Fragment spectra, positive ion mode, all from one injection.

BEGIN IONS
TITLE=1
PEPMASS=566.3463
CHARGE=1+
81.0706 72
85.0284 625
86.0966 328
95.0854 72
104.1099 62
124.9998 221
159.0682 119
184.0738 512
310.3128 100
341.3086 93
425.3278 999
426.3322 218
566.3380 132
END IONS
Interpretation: Composition C27H53NO9P+; not identified further. RT = 3.4 min.
Annotated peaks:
- 81.0706 C6H9+
- 85.0284 C4H5O2+
- 86.0966 C5H12N+
- 95.0854 C7H11+
- 310.3128 C20H40NO+
- 425.3278 C25H45O5+

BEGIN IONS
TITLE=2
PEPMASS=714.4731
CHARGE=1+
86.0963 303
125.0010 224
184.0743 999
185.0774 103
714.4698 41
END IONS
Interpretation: Composition C38H69NO9P+; not identified further. RT = 3.9 min.
Annotated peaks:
- 86.0963 C5H12N+
- 714.4698 C38H69NO9P+ (precursor)

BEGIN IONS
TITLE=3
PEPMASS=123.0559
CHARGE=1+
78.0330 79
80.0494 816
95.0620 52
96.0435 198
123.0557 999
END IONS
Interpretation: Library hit: Nicotinamide; C6H6N2O; [M+H]+; N=C(O)c1cccnc1. The isomer Isonicotinamide (NC(=O)c1ccncc1) fits about as well. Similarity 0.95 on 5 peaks. RT = 1.8 min.
Annotated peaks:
- 78.0330 C5H4N+ (CH3NO lost)
- 80.0494 C5H6N+ (HNCO lost)
- 96.0435 C5H6NO+ (HCN lost)
- 123.0557 C6H7N2O+ (precursor)

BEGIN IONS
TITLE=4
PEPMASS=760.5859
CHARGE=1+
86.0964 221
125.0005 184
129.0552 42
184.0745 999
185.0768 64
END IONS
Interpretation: Lipid: PC 34:1 (C42H82NO8P, [M+H]+). RT = 3.9 min.
Annotated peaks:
- 86.0964 C5H12N+
- 129.0552 C6H9O3+

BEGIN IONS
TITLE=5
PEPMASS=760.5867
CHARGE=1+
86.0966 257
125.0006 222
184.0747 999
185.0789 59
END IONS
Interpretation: PC 34:1, C42H82NO8P, [M+H]+; phosphatidylcholine by its class-specific fragments. RT = 3.8 min.
Annotated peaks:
- 86.0966 C5H12N+

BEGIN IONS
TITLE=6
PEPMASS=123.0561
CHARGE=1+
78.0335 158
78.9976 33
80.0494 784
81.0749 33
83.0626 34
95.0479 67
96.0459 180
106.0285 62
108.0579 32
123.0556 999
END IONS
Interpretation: Composition C6H7N2O+; not identified further. RT = 2.7 min.
Annotated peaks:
- 78.0335 C5H4N+ (CH3NO lost)
- 80.0494 C5H6N+ (HNCO lost)
- 96.0459 C5H6NO+ (HCN lost)
- 106.0285 C6H4NO+ (NH3 lost)
- 123.0556 C6H7N2O+ (precursor)

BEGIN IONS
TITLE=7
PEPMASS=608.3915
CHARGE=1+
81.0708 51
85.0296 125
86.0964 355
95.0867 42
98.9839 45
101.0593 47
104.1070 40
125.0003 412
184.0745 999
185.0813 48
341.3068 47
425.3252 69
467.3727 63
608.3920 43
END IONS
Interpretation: Composition C30H59NO9P+; not identified further. RT = 3.6 min.
Annotated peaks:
- 81.0708 C6H9+
- 85.0296 C4H5O2+
- 86.0964 C5H12N+
- 95.0867 C7H11+
- 98.9839 H4O4P+
- 101.0593 C5H9O2+
- 104.1070 C5H14NO+
- 185.0813 C9H13O4+
- 341.3068 C21H41O3+
- 425.3252 C25H45O5+
- 467.3727 C28H51O5+
- 608.3920 C30H59NO9P+ (precursor)

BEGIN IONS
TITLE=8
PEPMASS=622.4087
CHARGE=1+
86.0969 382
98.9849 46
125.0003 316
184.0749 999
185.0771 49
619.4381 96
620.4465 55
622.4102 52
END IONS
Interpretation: Ion C31H61NO9P+, likely [M]+ of C31H61NO9P; structure open. RT = 3.4 min.
Annotated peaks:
- 86.0969 C5H12N+
- 98.9849 H4O4P+
- 622.4102 C31H61NO9P+ (precursor)

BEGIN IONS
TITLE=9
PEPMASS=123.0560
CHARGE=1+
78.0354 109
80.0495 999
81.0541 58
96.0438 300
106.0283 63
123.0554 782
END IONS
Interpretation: Best structure, with high confidence: Nicotinamide, NC(=O)c1cccnc1 (C6H6N2O, [M+H]+). Class: Pyridines and derivatives. RT = 1.9 min.
Structure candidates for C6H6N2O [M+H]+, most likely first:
- Nicotinamide, NC(=O)c1cccnc1 91%
- something else 9%
Annotated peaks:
- 78.0354 C5H4N+ (CH3NO lost)
- 80.0495 C5H6N+ (HNCO lost)
- 96.0438 C5H6NO+ (HCN lost)
- 106.0283 C6H4NO+ (NH3 lost)
- 123.0554 C6H7N2O+ (precursor)

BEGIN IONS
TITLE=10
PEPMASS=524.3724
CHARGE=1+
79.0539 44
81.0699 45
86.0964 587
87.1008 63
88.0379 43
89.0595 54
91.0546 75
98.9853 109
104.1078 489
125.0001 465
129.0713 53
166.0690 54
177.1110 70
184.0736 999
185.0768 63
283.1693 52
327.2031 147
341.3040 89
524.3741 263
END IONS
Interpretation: [M+H]+ of LPC 18:0, C26H54NO7P (rule-based lipid annotation). RT = 3.5 min.
Annotated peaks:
- 79.0539 C6H7+
- 81.0699 C6H9+
- 86.0964 C5H12N+
- 88.0379 C3H6NO2+
- 91.0546 C7H7+
- 98.9853 H4O4P+
- 104.1078 C5H14NO+
- 129.0713 C10H9+
- 341.3040 C21H41O3+
- 524.3741 C26H55NO7P+ (precursor)

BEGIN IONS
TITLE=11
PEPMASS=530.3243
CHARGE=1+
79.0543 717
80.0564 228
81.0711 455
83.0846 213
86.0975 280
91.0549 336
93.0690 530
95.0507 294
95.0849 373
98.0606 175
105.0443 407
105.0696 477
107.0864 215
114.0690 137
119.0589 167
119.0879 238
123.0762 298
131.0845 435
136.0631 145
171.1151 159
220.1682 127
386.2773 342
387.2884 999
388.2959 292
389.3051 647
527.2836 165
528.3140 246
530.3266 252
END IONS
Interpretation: [M+H]+ of LPE 22:4, C27H48NO7P (rule-based lipid annotation). RT = 3.1 min.
Annotated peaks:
- 79.0543 C6H7+
- 81.0711 C6H9+
- 83.0846 C6H11+
- 91.0549 C7H7+
- 93.0690 C7H9+
- 95.0507 C6H7O+
- 95.0849 C7H11+
- 98.0606 C5H8NO+
- 105.0696 C8H9+
- 107.0864 C8H11+
- 131.0845 C10H11+
- 220.1682 C14H22NO+
- 387.2884 C25H39O3+
- 388.2959 C21H43NO3P+
- 389.3051 C25H41O3+
- 530.3266 C27H49NO7P+ (precursor)

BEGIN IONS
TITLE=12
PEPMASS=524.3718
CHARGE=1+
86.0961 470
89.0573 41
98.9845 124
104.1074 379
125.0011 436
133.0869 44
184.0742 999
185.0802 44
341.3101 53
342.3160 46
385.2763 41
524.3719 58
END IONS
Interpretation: [M+H]+ of LPC 18:0, C26H54NO7P (rule-based lipid annotation). RT = 3.6 min.
Annotated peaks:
- 86.0961 C5H12N+
- 98.9845 H4O4P+
- 104.1074 C5H14NO+
- 342.3160 C24H40N+
- 385.2763 C18H42O6P+
- 524.3719 C26H55NO7P+ (precursor)

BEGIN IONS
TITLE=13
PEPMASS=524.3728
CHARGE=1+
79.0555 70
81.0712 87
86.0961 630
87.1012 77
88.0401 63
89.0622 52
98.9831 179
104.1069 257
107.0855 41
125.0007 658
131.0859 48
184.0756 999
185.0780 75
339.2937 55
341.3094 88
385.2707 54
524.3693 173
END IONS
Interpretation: lysophosphatidylcholine; LPC 18:0; C26H54NO7P; [M+H]+. RT = 3.6 min.
Annotated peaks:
- 79.0555 C6H7+
- 81.0712 C6H9+
- 86.0961 C5H12N+
- 88.0401 C3H6NO2+
- 98.9831 H4O4P+
- 104.1069 C5H14NO+
- 107.0855 C8H11+
- 131.0859 C10H11+
- 385.2707 C18H42O6P+

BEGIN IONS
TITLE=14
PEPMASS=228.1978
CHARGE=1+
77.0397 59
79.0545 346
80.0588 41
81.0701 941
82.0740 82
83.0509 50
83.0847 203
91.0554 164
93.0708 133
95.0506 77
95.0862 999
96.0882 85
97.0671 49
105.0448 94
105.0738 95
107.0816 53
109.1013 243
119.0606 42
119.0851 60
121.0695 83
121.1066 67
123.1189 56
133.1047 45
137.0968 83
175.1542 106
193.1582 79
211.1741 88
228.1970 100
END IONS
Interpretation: Composition C13H26NO2+; not identified further. RT = 2.6 min.
Annotated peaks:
- 77.0397 C6H5+
- 79.0545 C6H7+
- 81.0701 C6H9+
- 83.0509 C5H7O+
- 83.0847 C6H11+
- 91.0554 C7H7+
- 93.0708 C7H9+
- 95.0506 C6H7O+
- 95.0862 C7H11+
- 109.1013 C8H13+
- 119.0851 C9H11+
- 193.1582 C13H21O+ (H2O + NH3 lost)
- 228.1970 C13H26NO2+ (precursor)

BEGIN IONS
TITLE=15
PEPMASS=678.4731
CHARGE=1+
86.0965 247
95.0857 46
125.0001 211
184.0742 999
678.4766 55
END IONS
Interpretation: Composition C35H69NO9P+; not identified further. RT = 3.7 min.
Annotated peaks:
- 86.0965 C5H12N+
- 95.0857 C7H11+
- 678.4766 C35H69NO9P+ (precursor)

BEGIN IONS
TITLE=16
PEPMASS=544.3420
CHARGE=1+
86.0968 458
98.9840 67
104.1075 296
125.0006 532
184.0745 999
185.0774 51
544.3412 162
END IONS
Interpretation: lysophosphatidylcholine; LPC 20:4; C28H50NO7P; [M+H]+. RT = 2.9 min.
Annotated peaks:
- 86.0968 C5H12N+
- 98.9840 H4O4P+
- 104.1075 C5H14NO+
- 544.3412 C28H51NO7P+ (precursor)

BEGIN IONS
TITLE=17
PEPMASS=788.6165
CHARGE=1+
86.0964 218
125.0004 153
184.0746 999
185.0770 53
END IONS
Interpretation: Lipid: PC 36:1 (C44H86NO8P, [M+H]+). RT = 3.7 min.
Annotated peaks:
- 86.0964 C5H12N+

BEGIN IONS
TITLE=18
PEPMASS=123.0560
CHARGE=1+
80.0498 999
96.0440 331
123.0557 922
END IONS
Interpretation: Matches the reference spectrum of Nicotinamide. Formula C6H6N2O, ion [M+H]+, structure N=C(O)c1cccnc1. The isomer Isonicotinamide (NC(=O)c1ccncc1) fits about as well. RT = 1.8 min.
Annotated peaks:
- 80.0498 C5H6N+ (HNCO lost)
- 96.0440 C5H6NO+ (HCN lost)
- 123.0557 C6H7N2O+ (precursor)

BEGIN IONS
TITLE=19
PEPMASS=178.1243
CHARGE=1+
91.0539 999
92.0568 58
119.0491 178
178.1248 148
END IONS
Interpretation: Composition C11H16NO+; not identified further. RT = 2.2 min.
Structure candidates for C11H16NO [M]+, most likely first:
- (2-formylphenyl)methyl-trimethylazanium, C[N+](C)(C)Cc1ccccc1C=O 38%
- (4-formylphenyl)methyl-trimethylazanium, C[N+](C)(C)Cc1ccc(C=O)cc1 25%
- trimethyl-(2-oxo-1-phenylethyl)azanium, C[N+](C)(C)C(C=O)c1ccccc1 5%
- trimethyl(phenacyl)azanium, C[N+](C)(C)CC(=O)c1ccccc1 5%
- something else 27%
Annotated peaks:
- 91.0539 C7H7+ (C4H9NO lost)
- 119.0491 C8H7O+ (C3H9N lost)
- 178.1248 C11H16NO+ (precursor)

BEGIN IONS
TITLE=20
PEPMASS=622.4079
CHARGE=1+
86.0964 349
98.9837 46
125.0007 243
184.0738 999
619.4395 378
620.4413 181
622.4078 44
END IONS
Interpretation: [M+H]+ of PC 23:1;O, C31H60NO9P. RT = 3.5 min.
Annotated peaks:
- 86.0964 C5H12N+
- 98.9837 H4O4P+
- 622.4078 C31H61NO9P+ (precursor)

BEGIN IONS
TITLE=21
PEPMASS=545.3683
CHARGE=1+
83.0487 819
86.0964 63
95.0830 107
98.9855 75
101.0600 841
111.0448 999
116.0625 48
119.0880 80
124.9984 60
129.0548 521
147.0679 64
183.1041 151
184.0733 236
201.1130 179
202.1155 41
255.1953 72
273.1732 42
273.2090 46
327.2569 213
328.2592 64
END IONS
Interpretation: Composition C29H53O9+; not identified further. Another ion of the same compound would help confirm this. RT = 3.6 min.
Annotated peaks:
- 83.0487 C5H7O+
- 101.0600 C5H9O2+
- 111.0448 C6H7O2+
- 129.0548 C6H9O3+
- 201.1130 C10H17O4+
- 255.1953 C15H27O3+
- 273.1732 C14H25O5+
- 273.2090 C15H29O4+
- 327.2569 C19H35O4+

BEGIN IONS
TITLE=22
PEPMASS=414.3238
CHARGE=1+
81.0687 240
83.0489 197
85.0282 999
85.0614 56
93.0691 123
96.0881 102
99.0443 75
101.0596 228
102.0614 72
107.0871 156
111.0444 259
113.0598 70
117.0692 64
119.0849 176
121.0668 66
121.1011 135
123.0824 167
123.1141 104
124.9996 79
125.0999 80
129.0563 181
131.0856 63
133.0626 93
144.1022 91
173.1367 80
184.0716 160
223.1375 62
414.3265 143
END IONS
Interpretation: Level 3: CAR 16:1;O | C23H43NO5 | [M+H]+. RT = 2.7 min.
Annotated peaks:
- 81.0687 C6H9+
- 83.0489 C5H7O+
- 85.0282 C4H5O2+
- 93.0691 C7H9+
- 99.0443 C5H7O2+
- 101.0596 C5H9O2+
- 107.0871 C8H11+
- 111.0444 C6H7O2+
- 113.0598 C6H9O2+
- 117.0692 C9H9+
- 119.0849 C9H11+
- 121.0668 C8H9O+
- 121.1011 C9H13+
- 123.0824 C8H11O+
- 129.0563 C6H9O3+
- 131.0856 C10H11+
- 144.1022 C7H14NO2+
- 414.3265 C23H44NO5+ (precursor)

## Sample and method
Organism or sample type: Mus musculus
MS platform: maXis
Run details: material: heart tissue; health: chronic Trypanosoma cruzi infection (Chagas disease)
Dataset: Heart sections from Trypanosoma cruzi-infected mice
